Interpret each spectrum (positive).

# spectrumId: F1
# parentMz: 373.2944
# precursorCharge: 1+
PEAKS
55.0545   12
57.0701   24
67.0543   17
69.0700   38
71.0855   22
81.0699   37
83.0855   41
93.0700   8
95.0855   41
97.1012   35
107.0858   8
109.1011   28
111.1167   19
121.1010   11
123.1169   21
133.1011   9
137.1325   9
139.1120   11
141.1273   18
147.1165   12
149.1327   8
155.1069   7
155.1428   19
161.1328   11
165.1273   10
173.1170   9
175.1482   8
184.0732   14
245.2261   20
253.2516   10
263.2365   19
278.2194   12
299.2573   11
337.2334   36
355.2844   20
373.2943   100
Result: Formula only (level 4): C21H40O5, [M+H]+. Retention time: 846 s.
Annotated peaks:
  373.2943 precursor
  355.2844 C21H39O4+ (H2O lost)
  299.2573 C18H35O3+ (C3H6O2 lost)
  263.2365 C18H31O+
  253.2516 C17H33O+
  245.2261 C18H29+
  175.1482 C13H19+
  173.1170 C9H17O3+
  165.1273 C11H17O+
  161.1328 C12H17+
  155.1428 C10H19O+
  155.1069 C9H15O2+
  149.1327 C11H17+
  147.1165 C11H15+
  141.1273 C9H17O+
  139.1120 C9H15O+
  137.1325 C10H17+
  133.1011 C10H13+
  123.1169 C9H15+
  121.1010 C9H13+
  111.1167 C8H15+
  109.1011 C8H13+
  107.0858 C8H11+
  97.1012 C7H13+
  95.0855 C7H11+
  93.0700 C7H9+
  83.0855 C6H11+
  81.0699 C6H9+
  71.0855 C5H11+
  69.0700 C5H9+
  67.0543 C5H7+
  57.0701 C4H9+
  55.0545 C4H7+

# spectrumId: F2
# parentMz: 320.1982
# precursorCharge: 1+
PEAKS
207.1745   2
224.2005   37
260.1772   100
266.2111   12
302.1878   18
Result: Ion C16H31ClNO3+, likely [M+H]+ of C16H30ClNO3; structure open. Likely class: Fatty Acyls. Retention time: 844 s.
Annotated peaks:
  302.1878 C16H29ClNO2+ (H2O lost)
  266.2111 C16H28NO2+ (H3ClO lost)
  260.1772 C14H27ClNO+ (C2H4O2 lost)
  224.2005 C14H26NO+ (C2H5ClO2 lost)

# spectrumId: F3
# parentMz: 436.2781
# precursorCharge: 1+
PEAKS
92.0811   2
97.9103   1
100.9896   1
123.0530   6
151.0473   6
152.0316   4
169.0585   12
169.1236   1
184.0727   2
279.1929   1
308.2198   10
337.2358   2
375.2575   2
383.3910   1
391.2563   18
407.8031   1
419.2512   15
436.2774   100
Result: Ion C21H39N3NaO5+, likely [M+Na]+ of C21H39N3O5; structure open. Likely class: Carboxylic acids and derivatives. Retention time: 855 s.
Annotated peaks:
  436.2774 precursor
  419.2512 C21H36N2NaO5+ (NH3 lost)
  391.2563 C20H36N2NaO4+ (CH3NO lost)
  308.2198 C16H31NNaO3+
  279.1929 C15H28NaO3+
  169.0585 C5H10N2NaO3+
  152.0316 C5H7NNaO3+
  151.0473 C5H8N2NaO2+
  123.0530 C4H8N2NaO+

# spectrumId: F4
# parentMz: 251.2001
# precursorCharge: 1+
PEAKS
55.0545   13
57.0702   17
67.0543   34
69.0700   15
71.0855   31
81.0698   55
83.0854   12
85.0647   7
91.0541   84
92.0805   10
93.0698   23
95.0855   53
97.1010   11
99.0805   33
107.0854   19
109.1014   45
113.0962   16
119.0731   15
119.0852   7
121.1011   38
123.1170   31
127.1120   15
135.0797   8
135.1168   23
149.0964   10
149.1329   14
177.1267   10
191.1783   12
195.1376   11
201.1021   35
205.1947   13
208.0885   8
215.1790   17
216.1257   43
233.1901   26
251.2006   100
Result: Composition C16H27O2+; not identified further. Retention time: 829 s.
Annotated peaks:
  251.2006 precursor
  233.1901 C16H25O+ (H2O lost)
  215.1790 C16H23+ (2 H2O lost)
  205.1947 C15H25+ (CH2O2 lost)
  195.1376 C12H19O2+ (C4H8 lost)
  177.1267 C12H17O+ (C4H10O lost)
  149.1329 C11H17+
  149.0964 C10H13O+
  135.1168 C10H15+
  135.0797 C9H11O+
  127.1120 C8H15O+
  123.1170 C9H15+
  121.1011 C9H13+
  119.0852 C9H11+
  113.0962 C7H13O+
  109.1014 C8H13+
  107.0854 C8H11+
  99.0805 C6H11O+
  97.1010 C7H13+
  95.0855 C7H11+
  93.0698 C7H9+
  91.0541 C7H7+
  85.0647 C5H9O+
  83.0854 C6H11+
  81.0698 C6H9+
  71.0855 C5H11+
  69.0700 C5H9+
  67.0543 C5H7+
  57.0702 C4H9+
  55.0545 C4H7+

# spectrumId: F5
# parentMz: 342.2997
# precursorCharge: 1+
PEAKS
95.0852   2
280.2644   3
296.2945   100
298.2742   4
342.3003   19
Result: Ion C20H40NO3+, likely [M+H]+ of C20H39NO3; structure open. Likely class: Carboxylic acids and derivatives. Retention time: 856 s.
Annotated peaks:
  342.3003 precursor
  296.2945 C19H38NO+ (CH2O2 lost)
Candidates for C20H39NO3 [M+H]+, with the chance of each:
  0.31 CCCCCCCCCCCCCCCN1CC(O)CC1C(=O)O
  0.13 2-acetamidooctadecanoic acid, CCCCCCCCCCCCCCCCC(NC(C)=O)C(=O)O
  0.56 other

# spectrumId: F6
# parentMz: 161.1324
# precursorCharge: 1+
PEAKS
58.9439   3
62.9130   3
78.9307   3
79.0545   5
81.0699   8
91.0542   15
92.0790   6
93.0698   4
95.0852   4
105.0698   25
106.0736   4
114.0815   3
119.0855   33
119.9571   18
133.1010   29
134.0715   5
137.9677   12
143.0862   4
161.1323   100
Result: Composition C12H17+; not identified further. Retention time: 838 s.
Annotated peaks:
  161.1323 precursor
  133.1010 C10H13+ (C2H4 lost)
  119.0855 C9H11+ (C3H6 lost)
  105.0698 C8H9+ (C4H8 lost)
  95.0852 C7H11+ (C5H6 lost)
  93.0698 C7H9+ (C5H8 lost)
  91.0542 C7H7+ (C5H10 lost)
  81.0699 C6H9+ (C6H8 lost)
  79.0545 C6H7+ (C6H10 lost)
Candidates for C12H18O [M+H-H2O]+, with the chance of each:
  0.11 CC1(C)C2CC=C(C3(O)CC3)C1C2
  0.08 2-ethenyl-6-ethylidenebicyclo[2.2.2]octan-2-ol, C=CC1(O)CC2CCC1C(=CC)C2
  0.81 other

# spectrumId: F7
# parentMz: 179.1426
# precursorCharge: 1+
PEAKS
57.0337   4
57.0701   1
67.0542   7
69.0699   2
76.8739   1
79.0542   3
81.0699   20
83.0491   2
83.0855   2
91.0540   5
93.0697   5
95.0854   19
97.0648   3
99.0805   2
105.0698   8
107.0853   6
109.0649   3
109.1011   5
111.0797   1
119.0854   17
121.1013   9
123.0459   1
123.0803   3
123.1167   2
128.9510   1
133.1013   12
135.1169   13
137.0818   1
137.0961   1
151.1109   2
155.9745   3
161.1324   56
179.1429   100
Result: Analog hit: 10-Hydroxydecanoic acid | O=C(O)CCCCCCCCCO | [M+H-2H2O]+ | delta +26.0157 | +C2H2. That gives C12H19O+. Reads as C2H2 more (two carbons and a double bond). The formula is firmer than the structure. Retention time: 835 s.
Annotated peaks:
  179.1429 precursor
  161.1324 C12H17+ (H2O lost)
  151.1109 C10H15O+ (C2H4 lost)
  137.0961 C9H13O+ (C3H6 lost)
  135.1169 C10H15+ (C2H4O lost)
  133.1013 C10H13+ (C2H6O lost)
  123.0803 C8H11O+ (C4H8 lost)
  121.1013 C9H13+ (C3H6O lost)
  119.0854 C9H11+ (C3H8O lost)
  111.0797 C7H11O+ (C5H8 lost)
  109.1011 C8H13+ (C4H6O lost)
  109.0649 C7H9O+ (C5H10 lost)
  107.0853 C8H11+ (C4H8O lost)
  105.0698 C8H9+ (C4H10O lost)
  97.0648 C6H9O+ (C6H10 lost)
  95.0854 C7H11+ (C5H8O lost)
  93.0697 C7H9+ (C5H10O lost)
  91.0540 C7H7+ (C5H12O lost)
  83.0855 C6H11+ (C6H8O lost)
  83.0491 C5H7O+ (C7H12 lost)
  81.0699 C6H9+ (C6H10O lost)
  79.0542 C6H7+
  69.0699 C5H9+
  67.0542 C5H7+
  57.0701 C4H9+
  57.0337 C3H5O+

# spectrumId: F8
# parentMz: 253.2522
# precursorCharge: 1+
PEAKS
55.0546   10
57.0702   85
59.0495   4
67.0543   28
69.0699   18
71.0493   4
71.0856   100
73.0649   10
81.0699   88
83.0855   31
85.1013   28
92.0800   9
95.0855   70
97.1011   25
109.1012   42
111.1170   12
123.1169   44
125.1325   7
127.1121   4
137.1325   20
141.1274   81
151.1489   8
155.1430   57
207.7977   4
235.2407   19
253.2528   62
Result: Composition C17H33O+; not identified further. Likely class: Fatty Acyls. Retention time: 860 s.
Annotated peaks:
  253.2528 precursor
  155.1430 C10H19O+ (C7H14 lost)
  151.1489 C11H19+
  141.1274 C9H17O+
  137.1325 C10H17+
  127.1121 C8H15O+
  125.1325 C9H17+
  123.1169 C9H15+
  111.1170 C8H15+
  109.1012 C8H13+
  97.1011 C7H13+
  95.0855 C7H11+
  85.1013 C6H13+
  83.0855 C6H11+
  81.0699 C6H9+
  73.0649 C4H9O+
  71.0856 C5H11+
  69.0699 C5H9+
  67.0543 C5H7+
  59.0495 C3H7O+
  57.0702 C4H9+
  55.0546 C4H7+

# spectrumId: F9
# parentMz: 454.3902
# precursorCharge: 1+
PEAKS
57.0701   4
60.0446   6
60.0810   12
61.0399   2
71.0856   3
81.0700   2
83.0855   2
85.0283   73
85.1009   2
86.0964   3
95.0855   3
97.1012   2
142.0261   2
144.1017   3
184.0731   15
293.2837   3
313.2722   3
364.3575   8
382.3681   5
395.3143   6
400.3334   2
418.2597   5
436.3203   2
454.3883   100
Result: Lipid: CAR 20:1 (C27H51NO4, [M+H]+). Retention time: 832 s.
Annotated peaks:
  454.3883 precursor
  395.3143 C24H43O4+ (C3H9N lost)
  382.3681 C24H48NO2+ (C3H4O2 lost)
  364.3575 C24H46NO+ (C3H6O3 lost)
  184.0731 C9H12O4+•
  144.1017 C7H14NO2+
  95.0855 C7H11+
  86.0964 C5H12N+
  85.0283 C4H5O2+
  71.0856 C5H11+
  60.0810 C3H10N+
  60.0446 C2H6NO+
  57.0701 C4H9+

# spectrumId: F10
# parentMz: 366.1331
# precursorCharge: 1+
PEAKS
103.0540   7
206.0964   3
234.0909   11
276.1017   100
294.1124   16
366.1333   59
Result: Tentative composition C21H20NO5+. Retention time: 846 s.
Annotated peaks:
  366.1333 precursor
  294.1124 C18H16NO3+ (C3H4O2 lost)
  276.1017 C18H14NO2+ (C3H6O3 lost)
  234.0909 C16H12NO+
  103.0540 C8H7+

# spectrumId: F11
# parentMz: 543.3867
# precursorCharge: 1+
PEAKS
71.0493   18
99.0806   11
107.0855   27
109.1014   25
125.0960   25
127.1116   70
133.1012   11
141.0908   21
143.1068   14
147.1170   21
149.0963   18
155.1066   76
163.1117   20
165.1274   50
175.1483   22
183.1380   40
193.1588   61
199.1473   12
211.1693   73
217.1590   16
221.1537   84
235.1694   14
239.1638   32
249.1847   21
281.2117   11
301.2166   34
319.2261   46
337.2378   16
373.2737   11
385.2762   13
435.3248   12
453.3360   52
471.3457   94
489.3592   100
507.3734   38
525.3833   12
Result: Ion C30H55O8+, likely [M+H]+ of C30H54O8; structure open. Likely class: Prenol lipids. Retention time: 854 s.
Annotated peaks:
  489.3592 C30H49O5+ (3 H2O lost)
  471.3457 C30H47O4+ (H8O4 lost)
  453.3360 C30H45O3+ (H10O5 lost)
  337.2378 C20H33O4+
  281.2117 C17H29O3+
  249.1847 C16H25O2+
  239.1638 C14H23O3+
  235.1694 C15H23O2+
  221.1537 C14H21O2+
  217.1590 C15H21O+
  211.1693 C13H23O2+
  199.1473 C15H19+
  193.1588 C13H21O+
  183.1380 C11H19O2+
  175.1483 C13H19+
  165.1274 C11H17O+
  163.1117 C11H15O+
  155.1066 C9H15O2+
  149.0963 C10H13O+
  147.1170 C11H15+
  143.1068 C8H15O2+
  141.0908 C8H13O2+
  133.1012 C10H13+
  127.1116 C8H15O+
  125.0960 C8H13O+
  109.1014 C8H13+
  107.0855 C8H11+
  99.0806 C6H11O+
  71.0493 C4H7O+

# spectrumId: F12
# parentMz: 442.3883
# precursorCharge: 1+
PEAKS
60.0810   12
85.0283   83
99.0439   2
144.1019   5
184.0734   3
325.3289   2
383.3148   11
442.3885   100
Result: CAR 19:0, C26H51NO4, [M+H]+; acylcarnitine by its class-specific fragments. Retention time: 833 s.
Annotated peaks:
  442.3885 precursor
  383.3148 C23H43O4+ (C3H9N lost)
  144.1019 C7H14NO2+
  85.0283 C4H5O2+
  60.0810 C3H10N+

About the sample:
Sample origin: Homo sapiens
Method: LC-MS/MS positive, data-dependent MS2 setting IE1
Material: vaginal fluid
Title: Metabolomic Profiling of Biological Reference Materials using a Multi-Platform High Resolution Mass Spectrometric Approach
Keywords: Metabolomics, Biofluid
